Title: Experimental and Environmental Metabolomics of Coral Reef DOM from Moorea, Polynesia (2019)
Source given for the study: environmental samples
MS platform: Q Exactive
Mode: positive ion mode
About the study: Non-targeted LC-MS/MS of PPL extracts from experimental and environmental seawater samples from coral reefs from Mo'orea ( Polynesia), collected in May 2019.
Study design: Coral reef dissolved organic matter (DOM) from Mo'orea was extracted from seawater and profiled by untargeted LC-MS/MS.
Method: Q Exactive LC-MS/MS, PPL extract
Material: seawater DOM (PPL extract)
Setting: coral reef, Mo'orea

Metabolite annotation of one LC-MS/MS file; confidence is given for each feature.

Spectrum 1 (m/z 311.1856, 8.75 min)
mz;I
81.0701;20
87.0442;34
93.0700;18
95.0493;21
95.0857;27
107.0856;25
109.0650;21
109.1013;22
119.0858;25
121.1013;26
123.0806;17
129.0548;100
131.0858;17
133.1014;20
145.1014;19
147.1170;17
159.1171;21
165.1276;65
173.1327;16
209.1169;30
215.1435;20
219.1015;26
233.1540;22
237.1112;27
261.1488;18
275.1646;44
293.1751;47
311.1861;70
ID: Composition C17H27O5+; not identified further.
Peak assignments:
  81.0701 C6H9+
  87.0442 C4H7O2+
  93.0700 C7H9+
  95.0493 C6H7O+
  95.0857 C7H11+
  107.0856 C8H11+
  109.0650 C7H9O+
  109.1013 C8H13+
  119.0858 C9H11+
  123.0806 C8H11O+
  129.0548 C6H9O3+
  131.0858 C10H11+
  147.1170 C11H15+
  159.1171 C12H15+
  165.1276 C11H17O+
  173.1327 C13H17+
  209.1169 C12H17O3+
  215.1435 C15H19O+
  233.1540 C15H21O2+
  261.1488 C16H21O3+
  275.1646 C17H23O3+
  293.1751 C17H25O4+
  311.1861 C17H27O5+ precursor

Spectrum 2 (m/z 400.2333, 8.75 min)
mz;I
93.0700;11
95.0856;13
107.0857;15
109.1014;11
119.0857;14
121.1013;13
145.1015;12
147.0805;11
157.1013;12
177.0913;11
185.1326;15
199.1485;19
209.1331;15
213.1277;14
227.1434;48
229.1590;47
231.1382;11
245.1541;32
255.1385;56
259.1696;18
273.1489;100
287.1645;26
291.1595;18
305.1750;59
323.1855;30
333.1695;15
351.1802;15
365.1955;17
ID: C20H34NO7+; most likely C20H30O7 as [M+NH4]+. No structure assigned.
Peak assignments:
  93.0700 C7H9+
  95.0856 C7H11+
  107.0857 C8H11+
  109.1014 C8H13+
  119.0857 C9H11+
  147.0805 C10H11O+
  157.1013 C12H13+
  177.0913 C11H13O2+
  185.1326 C14H17+
  199.1485 C15H19+
  209.1331 C16H17+
  213.1277 C15H17O+
  255.1385 C17H19O2+
  259.1696 C17H23O2+
  273.1489 C17H21O3+
  287.1645 C18H23O3+
  291.1595 C17H23O4+
  305.1750 C18H25O4+
  323.1855 C18H27O5+
  333.1695 C19H25O5+
  351.1802 C19H27O6+
  365.1955 C20H29O6+

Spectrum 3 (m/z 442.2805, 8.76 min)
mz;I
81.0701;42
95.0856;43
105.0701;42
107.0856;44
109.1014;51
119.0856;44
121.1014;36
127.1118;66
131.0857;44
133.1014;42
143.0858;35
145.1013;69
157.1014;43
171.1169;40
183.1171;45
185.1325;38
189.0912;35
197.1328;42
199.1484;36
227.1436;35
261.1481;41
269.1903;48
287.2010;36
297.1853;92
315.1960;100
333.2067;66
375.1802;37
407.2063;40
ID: C23H40NO7+; most likely C23H36O7 as [M+NH4]+. No structure assigned.
Peak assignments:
  81.0701 C6H9+
  95.0856 C7H11+
  105.0701 C8H9+
  107.0856 C8H11+
  109.1014 C8H13+
  119.0856 C9H11+
  127.1118 C8H15O+
  131.0857 C10H11+
  143.0858 C11H11+
  157.1014 C12H13+
  171.1169 C13H15+
  183.1171 C14H15+
  185.1325 C14H17+
  189.0912 C12H13O2+
  197.1328 C15H17+
  199.1484 C15H19+
  227.1436 C16H19O+
  297.1853 C20H25O2+
  315.1960 C20H27O3+
  333.2067 C20H29O4+

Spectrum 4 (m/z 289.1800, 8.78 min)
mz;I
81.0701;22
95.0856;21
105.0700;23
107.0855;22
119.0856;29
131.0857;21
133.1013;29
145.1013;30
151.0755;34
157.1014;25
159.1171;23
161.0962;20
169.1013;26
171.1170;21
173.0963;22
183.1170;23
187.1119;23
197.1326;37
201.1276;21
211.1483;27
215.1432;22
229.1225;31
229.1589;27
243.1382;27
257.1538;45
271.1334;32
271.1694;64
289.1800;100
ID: Composition C18H25O3+; not identified further.
Peak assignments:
  81.0701 C6H9+
  95.0856 C7H11+
  105.0700 C8H9+
  107.0855 C8H11+
  119.0856 C9H11+
  131.0857 C10H11+
  151.0755 C9H11O2+
  157.1014 C12H13+
  159.1171 C12H15+
  161.0962 C11H13O+
  169.1013 C13H13+
  171.1170 C13H15+
  173.0963 C12H13O+
  183.1170 C14H15+
  187.1119 C13H15O+
  197.1326 C15H17+
  201.1276 C14H17O+
  211.1483 C16H19+
  215.1432 C15H19O+
  229.1225 C15H17O2+
  229.1589 C16H21O+
  243.1382 C16H19O2+
  257.1538 C17H21O2+
  271.1694 C18H23O2+
  289.1800 C18H25O3+ precursor

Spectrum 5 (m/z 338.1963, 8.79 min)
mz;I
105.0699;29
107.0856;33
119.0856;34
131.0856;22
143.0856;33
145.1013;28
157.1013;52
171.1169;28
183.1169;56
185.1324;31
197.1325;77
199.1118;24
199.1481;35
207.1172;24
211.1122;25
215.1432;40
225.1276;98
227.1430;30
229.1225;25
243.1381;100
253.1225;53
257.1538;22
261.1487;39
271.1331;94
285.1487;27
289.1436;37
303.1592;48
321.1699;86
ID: C18H28NO5+; most likely C18H24O5 as [M+NH4]+. No structure assigned.
Peak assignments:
  105.0699 C8H9+
  107.0856 C8H11+
  119.0856 C9H11+
  131.0856 C10H11+
  143.0856 C11H11+
  157.1013 C12H13+
  171.1169 C13H15+
  183.1169 C14H15+
  185.1324 C14H17+
  197.1325 C15H17+
  199.1481 C15H19+
  207.1172 C16H15+
  211.1122 C15H15O+
  215.1432 C15H19O+
  225.1276 C16H17O+
  227.1430 C16H19O+
  229.1225 C15H17O2+
  243.1381 C16H19O2+
  253.1225 C17H17O2+
  257.1538 C17H21O2+
  261.1487 C16H21O3+
  271.1331 C17H19O3+
  285.1487 C18H21O3+
  289.1436 C17H21O4+
  303.1592 C18H23O4+
  321.1699 C18H25O5+

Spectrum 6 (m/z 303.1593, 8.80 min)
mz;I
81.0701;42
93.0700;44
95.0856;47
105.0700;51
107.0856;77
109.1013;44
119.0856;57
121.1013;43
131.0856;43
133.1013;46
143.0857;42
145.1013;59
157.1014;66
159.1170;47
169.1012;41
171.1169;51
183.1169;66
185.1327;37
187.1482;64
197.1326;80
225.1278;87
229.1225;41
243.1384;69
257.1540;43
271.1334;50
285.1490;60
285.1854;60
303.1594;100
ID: Composition C18H23O4+; not identified further.
Peak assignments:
  81.0701 C6H9+
  93.0700 C7H9+
  95.0856 C7H11+
  105.0700 C8H9+
  107.0856 C8H11+
  109.1013 C8H13+
  119.0856 C9H11+
  131.0856 C10H11+
  143.0857 C11H11+
  157.1014 C12H13+
  159.1170 C12H15+
  169.1012 C13H13+
  171.1169 C13H15+
  183.1169 C14H15+
  185.1327 C14H17+
  187.1482 C14H19+
  197.1326 C15H17+
  225.1278 C16H17O+
  229.1225 C15H17O2+
  243.1384 C16H19O2+
  257.1540 C17H21O2+
  271.1334 C17H19O3+
  285.1490 C18H21O3+
  303.1594 C18H23O4+ precursor

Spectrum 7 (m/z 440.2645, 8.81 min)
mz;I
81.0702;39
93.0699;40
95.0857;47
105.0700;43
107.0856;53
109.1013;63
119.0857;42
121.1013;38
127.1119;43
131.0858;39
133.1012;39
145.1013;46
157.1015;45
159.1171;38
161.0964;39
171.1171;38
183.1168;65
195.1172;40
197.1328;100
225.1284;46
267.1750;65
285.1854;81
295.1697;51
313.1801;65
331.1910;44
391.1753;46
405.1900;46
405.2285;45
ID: C23H38NO7+; most likely C23H34O7 as [M+NH4]+. No structure assigned.
Peak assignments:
  81.0702 C6H9+
  93.0699 C7H9+
  95.0857 C7H11+
  105.0700 C8H9+
  107.0856 C8H11+
  109.1013 C8H13+
  119.0857 C9H11+
  127.1119 C8H15O+
  131.0858 C10H11+
  157.1015 C12H13+
  159.1171 C12H15+
  161.0964 C11H13O+
  171.1171 C13H15+
  183.1168 C14H15+
  195.1172 C15H15+
  197.1328 C15H17+
  225.1284 C16H17O+
  295.1697 C20H23O2+
  313.1801 C20H25O3+
  331.1910 C20H27O4+
  405.2285 C23H33O6+

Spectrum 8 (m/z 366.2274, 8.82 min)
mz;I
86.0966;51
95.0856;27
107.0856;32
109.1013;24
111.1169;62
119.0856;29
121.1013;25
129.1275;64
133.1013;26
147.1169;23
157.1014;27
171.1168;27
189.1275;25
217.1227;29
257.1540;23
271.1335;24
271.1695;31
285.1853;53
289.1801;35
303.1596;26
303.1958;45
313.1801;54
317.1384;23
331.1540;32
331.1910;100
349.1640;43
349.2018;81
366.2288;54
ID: Composition C20H32NO5+; not identified further.
Peak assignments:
  95.0856 C7H11+
  107.0856 C8H11+
  109.1013 C8H13+
  111.1169 C8H15+
  119.0856 C9H11+
  129.1275 C8H17O+
  147.1169 C11H15+
  157.1014 C12H13+
  171.1168 C13H15+
  189.1275 C13H17O+
  217.1227 C14H17O2+
  257.1540 C17H21O2+
  271.1335 C17H19O3+
  271.1695 C18H23O2+
  285.1853 C19H25O2+
  289.1801 C18H25O3+
  303.1596 C18H23O4+
  303.1958 C19H27O3+
  313.1801 C20H25O3+
  331.1910 C20H27O4+
  349.2018 C20H29O5+
  366.2288 C20H32NO5+ precursor

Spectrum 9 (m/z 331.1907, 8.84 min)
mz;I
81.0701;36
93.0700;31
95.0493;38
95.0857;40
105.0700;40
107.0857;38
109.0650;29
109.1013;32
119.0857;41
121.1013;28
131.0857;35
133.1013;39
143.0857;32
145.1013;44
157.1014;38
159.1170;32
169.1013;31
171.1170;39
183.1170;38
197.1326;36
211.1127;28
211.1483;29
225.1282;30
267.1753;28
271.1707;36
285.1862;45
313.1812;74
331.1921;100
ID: Composition C20H27O4+; not identified further. Co-elutes with 7, which gives this ion as a fragment: possibly formed in the source.
Peak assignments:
  81.0701 C6H9+
  93.0700 C7H9+
  95.0493 C6H7O+
  95.0857 C7H11+
  105.0700 C8H9+
  107.0857 C8H11+
  109.0650 C7H9O+
  109.1013 C8H13+
  119.0857 C9H11+
  131.0857 C10H11+
  143.0857 C11H11+
  157.1014 C12H13+
  159.1170 C12H15+
  169.1013 C13H13+
  171.1170 C13H15+
  183.1170 C14H15+
  197.1326 C15H17+
  211.1127 C15H15O+
  211.1483 C16H19+
  225.1282 C16H17O+
  267.1753 C19H23O+
  285.1862 C19H25O2+
  313.1812 C20H25O3+
  331.1921 C20H27O4+ precursor

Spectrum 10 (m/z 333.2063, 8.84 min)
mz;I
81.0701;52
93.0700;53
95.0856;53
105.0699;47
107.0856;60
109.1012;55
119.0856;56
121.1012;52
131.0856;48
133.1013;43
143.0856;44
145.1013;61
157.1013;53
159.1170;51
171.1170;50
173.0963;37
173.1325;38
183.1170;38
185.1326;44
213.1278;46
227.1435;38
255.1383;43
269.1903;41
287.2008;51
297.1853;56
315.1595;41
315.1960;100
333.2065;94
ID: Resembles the [M+H-H2O]+ spectrum of 7-hydroxy-10-(hydroxymethyl)-4,8,11,15-tetramethylbicyclo[11.2.0]pentadeca-4,8,14-trien-6-one (CC1=CC(=O)C(O)C(C)=CC(CO)C(C)CC2C=C(C)C2CC1, m/z 301.2162); the precursor differs by +O2. Ion formula C20H29O4+. Treat the relationship as a lead only.
Peak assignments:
  81.0701 C6H9+
  93.0700 C7H9+
  95.0856 C7H11+
  105.0699 C8H9+
  107.0856 C8H11+
  109.1012 C8H13+
  119.0856 C9H11+
  131.0856 C10H11+
  143.0856 C11H11+
  157.1013 C12H13+
  159.1170 C12H15+
  171.1170 C13H15+
  173.1325 C13H17+
  185.1326 C14H17+
  213.1278 C15H17O+
  227.1435 C16H19O+
  255.1383 C17H19O2+
  287.2008 C19H27O2+
  297.1853 C20H25O2+
  315.1960 C20H27O3+
  333.2065 C20H29O4+ precursor

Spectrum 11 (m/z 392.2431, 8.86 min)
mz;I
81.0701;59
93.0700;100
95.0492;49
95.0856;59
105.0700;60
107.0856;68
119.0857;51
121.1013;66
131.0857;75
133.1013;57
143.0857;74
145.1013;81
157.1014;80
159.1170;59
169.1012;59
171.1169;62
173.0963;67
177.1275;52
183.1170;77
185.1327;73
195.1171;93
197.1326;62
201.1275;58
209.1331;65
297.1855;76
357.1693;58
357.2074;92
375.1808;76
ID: C22H34NO5+; most likely C22H30O5 as [M+NH4]+. No structure assigned.
Peak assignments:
  81.0701 C6H9+
  93.0700 C7H9+
  95.0492 C6H7O+
  95.0856 C7H11+
  105.0700 C8H9+
  107.0856 C8H11+
  119.0857 C9H11+
  131.0857 C10H11+
  143.0857 C11H11+
  157.1014 C12H13+
  159.1170 C12H15+
  169.1012 C13H13+
  171.1169 C13H15+
  173.0963 C12H13O+
  177.1275 C12H17O+
  183.1170 C14H15+
  185.1327 C14H17+
  195.1171 C15H15+
  197.1326 C15H17+
  201.1275 C14H17O+
  209.1331 C16H17+
  297.1855 C20H25O2+
  357.2074 C22H29O4+

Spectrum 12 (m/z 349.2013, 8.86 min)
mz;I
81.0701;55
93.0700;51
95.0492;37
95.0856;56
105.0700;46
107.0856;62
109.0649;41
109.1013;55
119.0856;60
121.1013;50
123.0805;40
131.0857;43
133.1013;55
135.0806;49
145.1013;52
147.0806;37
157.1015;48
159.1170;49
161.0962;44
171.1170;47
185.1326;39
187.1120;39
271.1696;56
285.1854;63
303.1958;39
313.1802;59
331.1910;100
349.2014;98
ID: Composition C20H29O5+; not identified further. Co-elutes with 8, which gives this ion as a fragment: possibly formed in the source.
Peak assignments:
  81.0701 C6H9+
  93.0700 C7H9+
  95.0492 C6H7O+
  95.0856 C7H11+
  105.0700 C8H9+
  107.0856 C8H11+
  109.0649 C7H9O+
  109.1013 C8H13+
  119.0856 C9H11+
  123.0805 C8H11O+
  131.0857 C10H11+
  135.0806 C9H11O+
  147.0806 C10H11O+
  157.1015 C12H13+
  159.1170 C12H15+
  161.0962 C11H13O+
  171.1170 C13H15+
  185.1326 C14H17+
  187.1120 C13H15O+
  271.1696 C18H23O2+
  285.1854 C19H25O2+
  303.1958 C19H27O3+
  313.1802 C20H25O3+
  331.1910 C20H27O4+
  349.2014 C20H29O5+ precursor

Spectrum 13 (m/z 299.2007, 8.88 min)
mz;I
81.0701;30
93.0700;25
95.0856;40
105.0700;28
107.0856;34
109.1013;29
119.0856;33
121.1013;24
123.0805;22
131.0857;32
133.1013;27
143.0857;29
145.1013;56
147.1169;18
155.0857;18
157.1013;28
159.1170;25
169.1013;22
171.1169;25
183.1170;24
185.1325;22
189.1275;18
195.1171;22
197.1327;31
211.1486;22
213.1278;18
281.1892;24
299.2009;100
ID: Composition C20H27O2+; not identified further.
Peak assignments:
  81.0701 C6H9+
  93.0700 C7H9+
  95.0856 C7H11+
  105.0700 C8H9+
  107.0856 C8H11+
  109.1013 C8H13+
  119.0856 C9H11+
  123.0805 C8H11O+
  131.0857 C10H11+
  143.0857 C11H11+
  147.1169 C11H15+
  155.0857 C12H11+
  157.1013 C12H13+
  159.1170 C12H15+
  169.1013 C13H13+
  171.1169 C13H15+
  183.1170 C14H15+
  185.1325 C14H17+
  189.1275 C13H17O+
  195.1171 C15H15+
  197.1327 C15H17+
  211.1486 C16H19+
  213.1278 C15H17O+
  299.2009 C20H27O2+ precursor

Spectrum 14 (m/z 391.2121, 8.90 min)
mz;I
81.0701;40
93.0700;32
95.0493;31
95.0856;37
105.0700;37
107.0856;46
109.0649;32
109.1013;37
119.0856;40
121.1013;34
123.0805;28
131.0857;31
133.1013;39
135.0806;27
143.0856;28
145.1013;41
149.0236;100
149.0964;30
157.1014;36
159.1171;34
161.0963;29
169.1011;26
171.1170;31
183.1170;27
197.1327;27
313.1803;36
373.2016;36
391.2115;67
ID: Composition C22H31O6+; not identified further.
Peak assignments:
  81.0701 C6H9+
  93.0700 C7H9+
  95.0493 C6H7O+
  95.0856 C7H11+
  105.0700 C8H9+
  107.0856 C8H11+
  109.0649 C7H9O+
  109.1013 C8H13+
  119.0856 C9H11+
  123.0805 C8H11O+
  131.0857 C10H11+
  135.0806 C9H11O+
  143.0856 C11H11+
  149.0236 C8H5O3+
  149.0964 C10H13O+
  157.1014 C12H13+
  159.1171 C12H15+
  161.0963 C11H13O+
  169.1011 C13H13+
  171.1170 C13H15+
  183.1170 C14H15+
  197.1327 C15H17+
  313.1803 C20H25O3+
  373.2016 C22H29O5+
  391.2115 C22H31O6+ precursor

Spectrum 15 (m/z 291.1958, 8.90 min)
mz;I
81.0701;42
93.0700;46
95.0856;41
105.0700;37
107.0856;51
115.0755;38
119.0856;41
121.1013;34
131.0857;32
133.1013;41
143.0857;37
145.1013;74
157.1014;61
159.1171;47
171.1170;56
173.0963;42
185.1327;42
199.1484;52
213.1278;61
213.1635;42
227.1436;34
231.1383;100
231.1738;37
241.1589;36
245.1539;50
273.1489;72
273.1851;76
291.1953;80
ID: Composition C18H27O3+; not identified further.
Peak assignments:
  81.0701 C6H9+
  93.0700 C7H9+
  95.0856 C7H11+
  105.0700 C8H9+
  107.0856 C8H11+
  115.0755 C6H11O2+
  119.0856 C9H11+
  131.0857 C10H11+
  143.0857 C11H11+
  157.1014 C12H13+
  159.1171 C12H15+
  171.1170 C13H15+
  173.0963 C12H13O+
  185.1327 C14H17+
  199.1484 C15H19+
  213.1278 C15H17O+
  213.1635 C16H21+
  227.1436 C16H19O+
  231.1383 C15H19O2+
  231.1738 C16H23O+
  241.1589 C17H21O+
  245.1539 C16H21O2+
  273.1851 C18H25O2+
  291.1953 C18H27O3+ precursor

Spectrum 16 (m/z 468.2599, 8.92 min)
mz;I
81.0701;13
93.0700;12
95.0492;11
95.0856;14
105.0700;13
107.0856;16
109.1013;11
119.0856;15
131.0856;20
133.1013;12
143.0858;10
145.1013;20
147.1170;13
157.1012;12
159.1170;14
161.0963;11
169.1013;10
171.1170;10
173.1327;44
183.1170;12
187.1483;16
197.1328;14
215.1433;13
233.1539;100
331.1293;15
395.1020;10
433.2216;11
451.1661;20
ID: C24H38NO8+; most likely C24H34O8 as [M+NH4]+. No structure assigned.
Peak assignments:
  81.0701 C6H9+
  93.0700 C7H9+
  95.0492 C6H7O+
  95.0856 C7H11+
  105.0700 C8H9+
  107.0856 C8H11+
  109.1013 C8H13+
  119.0856 C9H11+
  131.0856 C10H11+
  143.0858 C11H11+
  147.1170 C11H15+
  157.1012 C12H13+
  159.1170 C12H15+
  161.0963 C11H13O+
  169.1013 C13H13+
  171.1170 C13H15+
  173.1327 C13H17+
  183.1170 C14H15+
  187.1483 C14H19+
  197.1328 C15H17+
  215.1433 C15H19O+
  233.1539 C15H21O2+
  433.2216 C24H33O7+

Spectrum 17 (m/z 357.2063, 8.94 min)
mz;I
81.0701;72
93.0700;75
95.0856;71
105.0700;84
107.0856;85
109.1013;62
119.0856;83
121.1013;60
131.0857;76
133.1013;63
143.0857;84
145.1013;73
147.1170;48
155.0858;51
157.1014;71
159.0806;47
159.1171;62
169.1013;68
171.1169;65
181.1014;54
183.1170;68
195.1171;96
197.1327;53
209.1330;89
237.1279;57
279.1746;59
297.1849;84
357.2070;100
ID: Composition C22H29O4+; not identified further.
Peak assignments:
  81.0701 C6H9+
  93.0700 C7H9+
  95.0856 C7H11+
  105.0700 C8H9+
  107.0856 C8H11+
  109.1013 C8H13+
  119.0856 C9H11+
  131.0857 C10H11+
  143.0857 C11H11+
  147.1170 C11H15+
  155.0858 C12H11+
  157.1014 C12H13+
  159.0806 C11H11O+
  159.1171 C12H15+
  169.1013 C13H13+
  171.1169 C13H15+
  181.1014 C14H13+
  183.1170 C14H15+
  195.1171 C15H15+
  197.1327 C15H17+
  209.1330 C16H17+
  237.1279 C17H17O+
  279.1746 C20H23O+
  297.1849 C20H25O2+
  357.2070 C22H29O4+ precursor

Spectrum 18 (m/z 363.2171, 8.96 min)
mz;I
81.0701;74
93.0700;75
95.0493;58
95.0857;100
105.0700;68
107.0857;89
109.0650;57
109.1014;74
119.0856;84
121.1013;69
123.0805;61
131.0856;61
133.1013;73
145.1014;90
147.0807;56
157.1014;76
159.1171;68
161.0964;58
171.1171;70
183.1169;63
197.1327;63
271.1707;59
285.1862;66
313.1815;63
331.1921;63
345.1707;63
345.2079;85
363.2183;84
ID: C21H31O5+; most likely C21H30O5 as [M+H]+. No structure assigned.
Chance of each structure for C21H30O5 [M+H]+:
  COC1C=C(CCC2(C)C(C)CCC3(C)C(C(=O)O)=CCCC32)C(=O)O1: 8%
  COC1CC2C3(C)CCC(OC3=O)C2(C)C23CCC(C(C)C)(C=C12)OO3: 6%
  not listed: 86%
Peak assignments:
  81.0701 C6H9+
  93.0700 C7H9+
  95.0493 C6H7O+
  95.0857 C7H11+
  105.0700 C8H9+
  107.0857 C8H11+
  109.0650 C7H9O+
  109.1014 C8H13+
  119.0856 C9H11+
  123.0805 C8H11O+
  131.0856 C10H11+
  147.0807 C10H11O+
  157.1014 C12H13+
  159.1171 C12H15+
  161.0964 C11H13O+
  171.1171 C13H15+
  183.1169 C14H15+
  197.1327 C15H17+
  363.2183 C21H31O5+ precursor

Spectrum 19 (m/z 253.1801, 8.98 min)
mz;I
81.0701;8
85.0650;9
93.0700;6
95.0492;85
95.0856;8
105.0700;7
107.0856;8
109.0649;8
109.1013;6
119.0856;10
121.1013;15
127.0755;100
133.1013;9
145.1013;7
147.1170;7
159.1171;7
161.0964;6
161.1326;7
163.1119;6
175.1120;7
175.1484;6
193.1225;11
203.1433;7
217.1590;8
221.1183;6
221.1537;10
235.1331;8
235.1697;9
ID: Composition C15H25O3+; not identified further.
Peak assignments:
  81.0701 C6H9+
  85.0650 C5H9O+
  93.0700 C7H9+
  95.0492 C6H7O+
  95.0856 C7H11+
  105.0700 C8H9+
  107.0856 C8H11+
  109.0649 C7H9O+
  109.1013 C8H13+
  119.0856 C9H11+
  127.0755 C7H11O2+
  147.1170 C11H15+
  159.1171 C12H15+
  161.1326 C12H17+
  163.1119 C11H15O+
  175.1120 C12H15O+
  175.1484 C13H19+
  193.1225 C12H17O2+
  203.1433 C14H19O+
  217.1590 C15H21O+
  221.1537 C14H21O2+
  235.1697 C15H23O2+

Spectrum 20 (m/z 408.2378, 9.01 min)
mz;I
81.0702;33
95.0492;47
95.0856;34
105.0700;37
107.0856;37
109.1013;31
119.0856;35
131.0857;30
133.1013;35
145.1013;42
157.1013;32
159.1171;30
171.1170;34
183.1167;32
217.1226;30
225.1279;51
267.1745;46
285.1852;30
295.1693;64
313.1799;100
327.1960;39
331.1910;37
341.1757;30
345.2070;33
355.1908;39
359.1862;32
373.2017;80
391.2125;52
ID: C22H34NO6+; most likely C22H30O6 as [M+NH4]+. No structure assigned.
Peak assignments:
  81.0702 C6H9+
  95.0492 C6H7O+
  95.0856 C7H11+
  105.0700 C8H9+
  107.0856 C8H11+
  109.1013 C8H13+
  119.0856 C9H11+
  131.0857 C10H11+
  157.1013 C12H13+
  159.1171 C12H15+
  171.1170 C13H15+
  183.1167 C14H15+
  217.1226 C14H17O2+
  267.1745 C19H23O+
  285.1852 C19H25O2+
  295.1693 C20H23O2+
  313.1799 C20H25O3+
  327.1960 C21H27O3+
  331.1910 C20H27O4+
  341.1757 C21H25O4+
  345.2070 C21H29O4+
  355.1908 C22H27O4+
  359.1862 C21H27O5+
  373.2017 C22H29O5+
  391.2125 C22H31O6+
